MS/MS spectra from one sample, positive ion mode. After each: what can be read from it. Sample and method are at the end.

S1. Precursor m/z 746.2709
85.0286; 58 (C4H5O2+),
91.0394; 46 (C3H7O3+),
97.0287; 40,
111.9173; 20,
127.0390; 30,
145.0494; 111 (C6H9O4+),
151.0389; 423 (C8H7O3+),
163.0600; 119 (C6H11O5+),
165.0545; 999 (C9H9O3+),
193.0493; 117 (C10H9O4+),
207.0647; 62 (C11H11O4+),
211.0601; 88 (C10H11O5+),
225.0756; 400 (C11H13O5+),
243.0862; 43 (C11H15O6+),
261.3099; 24,
711.7894; 24
Identity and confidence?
Ion formula C29H48NO21+; adduct and structure open. Retention 3.2 min.

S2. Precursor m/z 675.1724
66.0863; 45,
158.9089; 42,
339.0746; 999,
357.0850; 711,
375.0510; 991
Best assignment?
Unassigned. Retention 3.3 min.

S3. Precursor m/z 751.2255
60.0559; 37,
91.9016; 33,
203.0520; 486 (C6H12NaO6+),
233.0427; 63 (C10H10NaO5+),
247.0569; 214 (C11H12NaO5+),
249.0726; 56 (C11H14NaO5+),
265.0679; 544 (C11H14NaO6+),
347.0947; 722 (C12H20NaO10+),
427.1207; 999 (C17H24NaO11+),
557.1469; 90 (C22H30NaO15+),
589.1750; 429,
747.1187; 51,
751.2245; 619 (C29H44NaO21+ precursor)
Identity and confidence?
Likely formula C29H44O21 ([M+Na]+, ion C29H44NaO21+). Retention 3.3 min.

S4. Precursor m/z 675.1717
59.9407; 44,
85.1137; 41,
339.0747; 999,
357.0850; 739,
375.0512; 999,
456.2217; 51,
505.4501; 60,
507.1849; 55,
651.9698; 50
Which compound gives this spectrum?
Unassigned. Retention 3.3 min.

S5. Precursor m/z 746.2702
70.9429; 38,
85.0288; 76 (C4H5O2+),
91.0390; 42 (C3H7O3+),
127.0387; 39,
145.0492; 66 (C6H9O4+),
151.0386; 451 (C8H7O3+),
163.0600; 74 (C6H11O5+),
165.0544; 999 (C9H9O3+),
193.0499; 123 (C10H9O4+),
211.0603; 93 (C10H11O5+),
225.0749; 479 (C11H13O5+),
241.8265; 39,
243.0860; 63 (C11H15O6+),
611.9420; 43
Annotation?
Ion formula C29H48NO21+; adduct and structure open. Retention 3.3 min.

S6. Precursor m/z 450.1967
57.0342; 53 (C3H5O+),
69.0342; 174 (C4H5O+),
73.0292; 69 (C3H5O2+),
85.0289; 290 (C4H5O2+),
87.0446; 356 (C4H7O2+),
92.0558; 50,
97.0287; 354 (C5H5O2+),
115.0390; 997 (C5H7O3+),
121.0649; 385 (C8H9O+),
127.0388; 168 (C6H7O3+),
133.0495; 999 (C5H9O4+),
145.0492; 271 (C6H9O4+),
145.0646; 191 (C10H9O+),
150.0757; 169 (C5H12NO4+),
163.0613; 62,
163.0751; 141 (C10H11O2+),
175.0754; 91 (C11H11O2+),
187.0748; 192 (C12H11O2+),
205.0859; 134 (C12H13O3+),
217.0858; 284 (C13H13O3+),
229.0856; 84 (C14H13O3+),
277.0902; 96
What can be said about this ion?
osmanthuside H, OCC1(O)COC(OCC2OC(OCCc3ccc(O)cc3)C(O)C(O)C2O)C1O or a close isomer (C19H28O11, [M+NH4]+). Retention 3.3 min.

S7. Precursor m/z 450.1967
57.0342; 46,
69.0340; 154 (C4H5O+),
85.0288; 287 (C4H5O2+),
87.0445; 312 (C4H7O2+),
97.0287; 349 (C5H5O2+),
115.0391; 916 (C5H7O3+),
121.0648; 342 (C8H9O+),
127.0388; 98 (C6H7O3+),
133.0494; 999 (C5H9O4+),
145.0493; 244 (C6H9O4+),
145.0645; 235 (C10H9O+),
150.0760; 161 (C5H12NO4+),
163.0600; 72 (C6H11O5+),
163.0751; 172 (C10H11O2+),
175.0743; 76 (C11H11O2+),
187.0749; 157 (C12H11O2+),
205.0860; 128 (C12H13O3+),
217.0857; 186 (C13H13O3+),
229.0867; 62 (C14H13O3+),
235.0958; 74 (C13H15O4+),
247.0956; 61 (C14H15O4+),
265.1064; 62
What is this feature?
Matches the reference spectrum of osmanthuside H. Formula C19H28O11, ion [M+NH4]+, structure OCC1(O)COC(OCC2OC(OCCc3ccc(O)cc3)C(O)C(O)C2O)C1O. The isomer Darendoside A (OCC1OC(OCCc2ccc(O)cc2)C(OC2OCC(O)(CO)C2O)C(O)C1O) fits about as well. Retention 3.3 min.

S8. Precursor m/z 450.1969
69.0341; 179 (C4H5O+),
73.0290; 183,
85.0289; 395 (C4H5O2+),
87.0445; 259 (C4H7O2+),
97.0287; 432 (C5H5O2+),
115.0391; 999 (C5H7O3+),
121.0648; 458 (C8H9O+),
127.0390; 151 (C6H7O3+),
133.0494; 833 (C5H9O4+),
145.0495; 366 (C6H9O4+),
145.0647; 230 (C10H9O+),
150.0758; 193 (C5H12NO4+),
163.0601; 101 (C6H11O5+),
163.0753; 156 (C10H11O2+),
175.0748; 93 (C11H11O2+),
187.0751; 206 (C12H11O2+),
205.0859; 213 (C12H13O3+),
217.0858; 210 (C13H13O3+),
229.0863; 95 (C14H13O3+),
235.0960; 103 (C13H15O4+),
247.0957; 98 (C14H15O4+),
265.1066; 95
What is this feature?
[M+NH4]+, C19H28O11, OCC1(O)COC(OCC2OC(OCCc3ccc(O)cc3)C(O)C(O)C2O)C1O, osmanthuside H [level 2] The isomer Darendoside A (OCC1OC(OCCc2ccc(O)cc2)C(OC2OCC(O)(CO)C2O)C(O)C1O) fits about as well. Retention 3.3 min.

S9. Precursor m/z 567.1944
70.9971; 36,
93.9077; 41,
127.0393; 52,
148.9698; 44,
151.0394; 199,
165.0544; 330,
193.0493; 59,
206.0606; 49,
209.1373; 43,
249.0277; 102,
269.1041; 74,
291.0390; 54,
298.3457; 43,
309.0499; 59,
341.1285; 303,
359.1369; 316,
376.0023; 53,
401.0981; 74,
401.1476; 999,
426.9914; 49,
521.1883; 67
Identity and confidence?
No confident match or formula. Retention 3.5 min.

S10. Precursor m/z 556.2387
131.0489; 131 (C9H7O+),
137.0595; 999 (C8H9O2+),
153.0557; 67,
157.0648; 59 (C11H9O+),
163.0754; 112 (C10H11O2+),
169.9974; 52,
175.0754; 403 (C11H11O2+),
179.0704; 55 (C10H11O3+),
187.0751; 587 (C12H11O2+),
189.0904; 272 (C12H13O2+),
217.0854; 444 (C13H13O3+),
235.0962; 71 (C13H15O4+),
263.1070; 71 (C18H15O2+),
271.0964; 75 (C16H15O4+),
283.0979; 61,
291.0997; 306,
311.1271; 393,
323.1271; 616,
341.1380; 996,
500.1257; 68
Which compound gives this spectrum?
COc1cc(C(O)C2COC(c3ccc(OC4OC(CO)C(O)C(O)C4O)c(OC)c3)C2CO)ccc1O or a close isomer (C26H34O12, [M+NH4]+). Retention 3.6 min.
Structure candidates for C26H34O12 [M+NH4]+, most likely first: olivil 4-O-glucopyranoside, COc1cc(CC2(O)COC(c3ccc(OC4OC(CO)C(O)C(O)C4O)c(OC)c3)C2CO)ccc1O, p=8% | COc1cc(C(O)C2COC(c3ccc(OC4OC(CO)C(O)C(O)C4O)c(OC)c3)C2CO)ccc1O, p=8% | Olivil 4'-O-glucoside, COc1cc(C2OCC(O)(Cc3ccc(OC4OC(CO)C(O)C(O)C4O)c(OC)c3)C2CO)ccc1O, p=6% | COc1cc2c(cc1O)CC(O)(CO)C(CO)C2c1ccc(OC2OC(CO)C(O)C(O)C2O)c(OC)c1, p=5% | Tanegoside (Not validated), COc1cc(C2OCC(C(OC3OC(CO)C(O)C(O)C3O)c3ccc(O)c(OC)c3)C2CO)ccc1O, p=4% | not listed, p=69%

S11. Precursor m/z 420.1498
59.9974; 30,
85.0293; 83 (C4H5O2+),
85.9120; 24,
127.0391; 33,
132.8622; 27,
145.0500; 61 (C6H9O4+),
149.0239; 82 (C8H5O3+),
153.0547; 34,
163.0393; 51 (C9H7O3+),
167.0335; 295 (C8H7O4+),
179.0707; 99 (C10H11O3+),
181.0493; 999 (C9H9O4+),
191.0345; 122 (C10H7O4+),
209.0442; 522 (C10H9O5+),
215.0982; 37,
223.0595; 581 (C11H11O5+),
227.0549; 78 (C10H11O6+),
241.0702; 620 (C11H13O6+),
337.3676; 66,
420.1556; 56
What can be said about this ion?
Likely formula C17H22O11 ([M+NH4]+, ion C17H26NO11+). Retention 3.7 min.

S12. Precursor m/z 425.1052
207.9347; 50,
231.0278; 126 (C12H7O5+),
263.0521; 515 (C11H12NaO6+),
337.3418; 98,
337.3766; 89,
425.1042; 999 (C17H22NaO11+ precursor)
What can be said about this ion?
Likely formula C17H22O11 ([M+Na]+, ion C17H22NaO11+). Retention 3.7 min.
Structure candidates for C17H22O11 [M+Na]+, most likely first: COC(=O)C1=COC(OC2OC(CO)C(O)C(O)C2O)C2C1C=CC2(O)C=O, p=7% | 10-methylixoside, COC(=O)C1=CCC2C(C(=O)O)=COC(OC3OC(CO)C(O)C(O)C3O)C12, p=4% | COC(=O)C1=COC(OC2OC(CO)C(O)C(O)C2O)C2C(CO)=CC(=O)C12 (in silico), p=3% | not listed, p=86%

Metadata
Sample origin: Osmanthus fragrans
MS platform: Orbitrap Fusion
This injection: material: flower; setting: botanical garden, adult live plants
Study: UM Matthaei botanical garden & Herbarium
